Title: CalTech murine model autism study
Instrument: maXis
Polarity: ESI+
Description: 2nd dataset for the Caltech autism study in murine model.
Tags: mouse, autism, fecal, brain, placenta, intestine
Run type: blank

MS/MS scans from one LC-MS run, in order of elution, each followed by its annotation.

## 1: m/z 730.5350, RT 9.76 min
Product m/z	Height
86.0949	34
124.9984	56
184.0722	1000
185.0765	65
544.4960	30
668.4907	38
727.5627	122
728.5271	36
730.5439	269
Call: PC 32:2, C40H76NO8P, [M+H]+; phosphatidylcholine by its class-specific fragments.
Annotated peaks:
730.5439: precursor
184.0722: C5H15NO4P+
124.9984: C2H6O4P+

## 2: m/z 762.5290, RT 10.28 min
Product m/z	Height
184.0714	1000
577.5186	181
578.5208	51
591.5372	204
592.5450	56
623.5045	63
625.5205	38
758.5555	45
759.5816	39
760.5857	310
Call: Ion formula C40H77NO10P+; adduct and structure open.
Annotated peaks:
591.5372: C38H71O4+ (loss of C2H6NO6P)
577.5186: C37H69O4+ (loss of C3H8NO6P)

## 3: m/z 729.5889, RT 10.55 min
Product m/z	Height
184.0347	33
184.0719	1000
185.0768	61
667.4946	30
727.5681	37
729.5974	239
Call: [M+H]+ of SM 36:2;O2, C41H81N2O6P (rule-based lipid annotation).
Annotated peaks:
729.5974: precursor
184.0719: C5H15NO4P+

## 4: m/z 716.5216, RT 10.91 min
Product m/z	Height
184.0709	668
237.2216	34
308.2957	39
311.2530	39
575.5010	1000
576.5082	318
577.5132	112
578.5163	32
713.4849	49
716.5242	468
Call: Ion formula C39H75NO8P+; adduct and structure open.
Annotated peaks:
716.5242: precursor
576.5082: C33H71NO4P+ (loss of C6H4O4)
575.5010: C37H67O4+ (loss of C2H8NO4P)

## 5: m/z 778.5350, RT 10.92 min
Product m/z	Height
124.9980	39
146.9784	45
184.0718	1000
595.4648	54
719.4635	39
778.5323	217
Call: [M+H]+ of PC 36:6, C44H76NO8P.
Annotated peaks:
778.5323: precursor
184.0718: C5H15NO4P+

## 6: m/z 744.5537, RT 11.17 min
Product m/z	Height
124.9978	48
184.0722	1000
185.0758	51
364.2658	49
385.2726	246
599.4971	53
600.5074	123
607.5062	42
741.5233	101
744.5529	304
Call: Ion formula C41H79NO8P+; adduct and structure open.
Annotated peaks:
744.5529: precursor
607.5062: C34H72O6P+ (loss of C7H7NO2)
600.5074: C35H71NO4P+ (loss of C6H8O4)
184.0722: C5H15NO4P+

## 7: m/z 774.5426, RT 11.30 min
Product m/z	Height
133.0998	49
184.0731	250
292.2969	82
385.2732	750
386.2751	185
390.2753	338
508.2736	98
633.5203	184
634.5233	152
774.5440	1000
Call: Ion formula C45H77NO7P+; adduct and structure open.
Annotated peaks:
774.5440: precursor
292.2969: C20H38N+
184.0731: C5H15NO4P+
133.0998: C10H13+

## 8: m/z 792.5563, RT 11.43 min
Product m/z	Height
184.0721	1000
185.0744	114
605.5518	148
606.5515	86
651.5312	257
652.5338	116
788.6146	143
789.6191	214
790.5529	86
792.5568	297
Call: Ion formula C45H79NO8P+; adduct and structure open.
Annotated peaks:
792.5568: precursor
184.0721: C5H15NO4P+

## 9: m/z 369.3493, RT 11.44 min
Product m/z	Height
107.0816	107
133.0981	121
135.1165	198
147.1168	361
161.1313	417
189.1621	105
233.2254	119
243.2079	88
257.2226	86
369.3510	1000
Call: Ion formula C27H45+; adduct and structure open.
Annotated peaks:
369.3510: precursor
233.2254: C17H29+ (loss of C10H16)
189.1621: C14H21+ (loss of C13H24)
161.1313: C12H17+
147.1168: C11H15+
135.1165: C10H15+

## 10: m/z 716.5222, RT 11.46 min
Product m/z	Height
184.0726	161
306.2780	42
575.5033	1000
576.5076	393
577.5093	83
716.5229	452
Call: Ion formula C39H75NO8P+; adduct and structure open.
Annotated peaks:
716.5229: precursor
575.5033: C37H67O4+ (loss of C2H8NO4P)
306.2780: C20H36NO+
184.0726: C5H15NO4P+

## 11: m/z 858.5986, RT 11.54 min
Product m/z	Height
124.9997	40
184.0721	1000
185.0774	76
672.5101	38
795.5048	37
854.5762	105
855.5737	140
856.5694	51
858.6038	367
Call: [M+H]+ of PC 42:8, C50H84NO8P.
Annotated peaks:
858.6038: precursor
184.0721: C5H15NO4P+
124.9997: C2H6O4P+

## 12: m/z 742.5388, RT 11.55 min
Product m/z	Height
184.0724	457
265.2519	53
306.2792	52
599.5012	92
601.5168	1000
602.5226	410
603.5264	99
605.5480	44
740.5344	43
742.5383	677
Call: Ion formula C41H77NO8P+; adduct and structure open.
Annotated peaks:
605.5480: C39H73O4+ (loss of C2H4NO4P)
601.5168: C39H69O4+ (loss of C2H8NO4P)
599.5012: C39H67O4+ (loss of C2H10NO4P)
306.2792: C20H36NO+
265.2519: C18H33O+
184.0724: C5H15NO4P+

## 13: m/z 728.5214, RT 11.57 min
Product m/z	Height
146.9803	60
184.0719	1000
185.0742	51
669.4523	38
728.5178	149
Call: [M+H]+ of PC 32:3, C40H74NO8P.
Annotated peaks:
728.5178: precursor
184.0719: C5H15NO4P+

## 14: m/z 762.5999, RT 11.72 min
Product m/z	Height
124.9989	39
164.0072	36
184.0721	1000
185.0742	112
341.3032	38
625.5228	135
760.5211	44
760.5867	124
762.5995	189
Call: Lipid: PC 34:0 (C42H84NO8P, [M+H]+).
Annotated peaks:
762.5995: precursor
625.5228: C41H69O4+ (loss of CH16NO4P)
184.0721: C5H15NO4P+

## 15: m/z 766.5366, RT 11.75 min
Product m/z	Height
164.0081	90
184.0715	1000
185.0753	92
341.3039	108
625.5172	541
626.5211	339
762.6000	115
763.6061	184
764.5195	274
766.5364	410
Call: Ion formula C43H77NO8P+; adduct and structure open.
Annotated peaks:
766.5364: precursor
626.5211: C37H73NO4P+ (loss of C6H4O4)
625.5172: C41H69O4+ (loss of C2H8NO4P)
341.3039: C21H41O3+
184.0715: C5H15NO4P+

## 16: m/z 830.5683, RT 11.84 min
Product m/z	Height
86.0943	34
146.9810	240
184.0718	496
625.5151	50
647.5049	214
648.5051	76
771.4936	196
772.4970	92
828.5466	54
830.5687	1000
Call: Ion formula C46H82NNaO8P+; adduct and structure open.
Annotated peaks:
830.5687: precursor
771.4936: C43H73NaO8P+ (loss of C3H9N)
146.9810: C2H5NaO4P+

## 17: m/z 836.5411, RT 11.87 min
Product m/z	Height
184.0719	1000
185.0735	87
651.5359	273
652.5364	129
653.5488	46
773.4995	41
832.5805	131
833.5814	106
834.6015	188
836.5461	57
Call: Ion C46H79NO10P+, likely [M+H]+ of C46H78NO10P; structure open. Class: Glycerophospholipids.
Annotated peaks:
836.5461: precursor
653.5488: C43H73O4+ (loss of C3H6NO6P)
184.0719: C5H15NO4P+

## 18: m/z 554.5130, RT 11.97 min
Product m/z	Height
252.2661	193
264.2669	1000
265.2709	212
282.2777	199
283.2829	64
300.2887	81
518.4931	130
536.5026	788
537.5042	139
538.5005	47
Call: Ion C34H68NO4+, likely [M+H]+ of C34H67NO4; structure open.
Annotated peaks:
536.5026: C34H66NO3+ (loss of H2O)
518.4931: C34H64NO2+ (loss of 2 H2O)
300.2887: C18H38NO2+
282.2777: C18H36NO+
264.2669: C18H34N+
252.2661: C17H34N+

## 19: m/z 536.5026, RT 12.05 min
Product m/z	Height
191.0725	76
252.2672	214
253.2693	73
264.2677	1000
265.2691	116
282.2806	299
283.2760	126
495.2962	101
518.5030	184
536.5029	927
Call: ceramide; Cer 18:1;O2/16:1; C34H65NO3; [M+H]+.
Annotated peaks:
536.5029: precursor
282.2806: C18H36NO+
264.2677: C18H34N+
252.2672: C17H34N+

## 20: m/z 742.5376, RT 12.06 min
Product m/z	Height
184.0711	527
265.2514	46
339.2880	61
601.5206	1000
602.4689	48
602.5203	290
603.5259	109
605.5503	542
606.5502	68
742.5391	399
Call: Ion formula C41H77NO8P+; adduct and structure open.
Annotated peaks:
742.5391: precursor
605.5503: C39H73O4+ (loss of C2H4NO4P)
601.5206: C39H69O4+ (loss of C2H8NO4P)
339.2880: C21H39O3+
265.2514: C18H33O+

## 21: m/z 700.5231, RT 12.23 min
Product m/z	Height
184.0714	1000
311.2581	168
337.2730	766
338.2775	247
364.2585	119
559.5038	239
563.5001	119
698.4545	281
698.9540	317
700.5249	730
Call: Ion formula C39H75NO7P+; adduct and structure open.
Annotated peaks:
700.5249: precursor
563.5001: C36H67O4+ (loss of C3H8NO3P)
559.5038: C37H67O3+ (loss of C2H8NO4P)
364.2585: C18H39NO4P+
337.2730: C21H37O3+
311.2581: C19H35O3+
184.0714: C5H15NO4P+

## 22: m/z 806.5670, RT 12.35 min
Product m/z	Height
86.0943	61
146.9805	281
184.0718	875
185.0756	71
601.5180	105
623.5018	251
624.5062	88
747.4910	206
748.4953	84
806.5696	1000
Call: Ion C46H81NO8P+, likely [M+H]+ of C46H80NO8P; structure open.
Annotated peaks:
806.5696: precursor
747.4910: C43H72O8P+ (loss of C3H9N)
601.5180: C39H69O4+
184.0718: C5H15NO4P+

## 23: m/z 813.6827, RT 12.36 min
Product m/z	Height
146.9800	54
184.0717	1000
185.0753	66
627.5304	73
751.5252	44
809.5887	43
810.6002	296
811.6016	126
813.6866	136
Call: Ion C47H94N2O6P+, likely [M+H]+ of C47H93N2O6P; structure open.
Annotated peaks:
813.6866: precursor
184.0717: C5H15NO4P+

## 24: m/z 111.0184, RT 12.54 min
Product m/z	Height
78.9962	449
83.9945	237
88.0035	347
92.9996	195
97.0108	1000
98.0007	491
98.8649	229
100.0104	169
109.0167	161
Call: Unassigned.

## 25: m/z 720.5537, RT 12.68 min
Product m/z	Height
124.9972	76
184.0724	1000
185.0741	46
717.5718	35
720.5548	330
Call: Level 3: PC 31:0 | C39H78NO8P | [M+H]+.
Annotated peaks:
720.5548: precursor
184.0724: C5H15NO4P+

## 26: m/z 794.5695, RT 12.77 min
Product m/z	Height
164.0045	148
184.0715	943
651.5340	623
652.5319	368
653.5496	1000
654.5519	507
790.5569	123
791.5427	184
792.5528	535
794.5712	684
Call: Ion formula C45H81NO8P+; adduct and structure open. Class: Glycerophospholipids.
Annotated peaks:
794.5712: precursor
654.5519: C39H77NO4P+ (loss of C6H4O4)
653.5496: C43H73O4+ (loss of C2H8NO4P)
652.5319: C42H70NO4+ (loss of C3H11O4P)
184.0715: C5H15NO4P+

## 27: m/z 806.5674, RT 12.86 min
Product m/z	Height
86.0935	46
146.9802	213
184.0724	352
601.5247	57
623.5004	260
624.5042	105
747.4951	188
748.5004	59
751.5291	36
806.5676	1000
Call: Ion C46H81NO8P+, likely [M+H]+ of C46H80NO8P; structure open.
Annotated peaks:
806.5676: precursor
751.5291: C43H76O8P+ (loss of C3H5N)
747.4951: C43H72O8P+ (loss of C3H9N)
184.0724: C5H15NO4P+

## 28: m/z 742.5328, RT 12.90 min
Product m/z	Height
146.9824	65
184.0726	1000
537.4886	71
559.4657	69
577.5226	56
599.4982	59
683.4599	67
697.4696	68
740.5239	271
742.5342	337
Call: Ion formula C39H78NNaO8P+; adduct and structure open. This ion alone may not settle the call.
Annotated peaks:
742.5342: precursor
683.4599: C36H69NaO8P+ (loss of C3H9N)
577.5226: C37H69O4+ (loss of C2H9NNaO4P)
146.9824: C2H5NaO4P+

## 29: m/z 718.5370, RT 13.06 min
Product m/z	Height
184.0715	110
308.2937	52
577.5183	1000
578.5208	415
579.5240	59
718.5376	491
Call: Ion formula C39H77NO8P+; adduct and structure open.
Annotated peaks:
718.5376: precursor
577.5183: C37H69O4+ (loss of C2H8NO4P)
308.2937: C20H38NO+
184.0715: C5H15NO4P+

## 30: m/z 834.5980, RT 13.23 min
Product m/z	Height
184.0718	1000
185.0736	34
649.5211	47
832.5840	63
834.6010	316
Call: [M+H]+ of PC 40:6, C48H84NO8P.
Annotated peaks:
834.6010: precursor
649.5211: C43H69O4+ (loss of C5H16NO4P)
184.0718: C5H15NO4P+
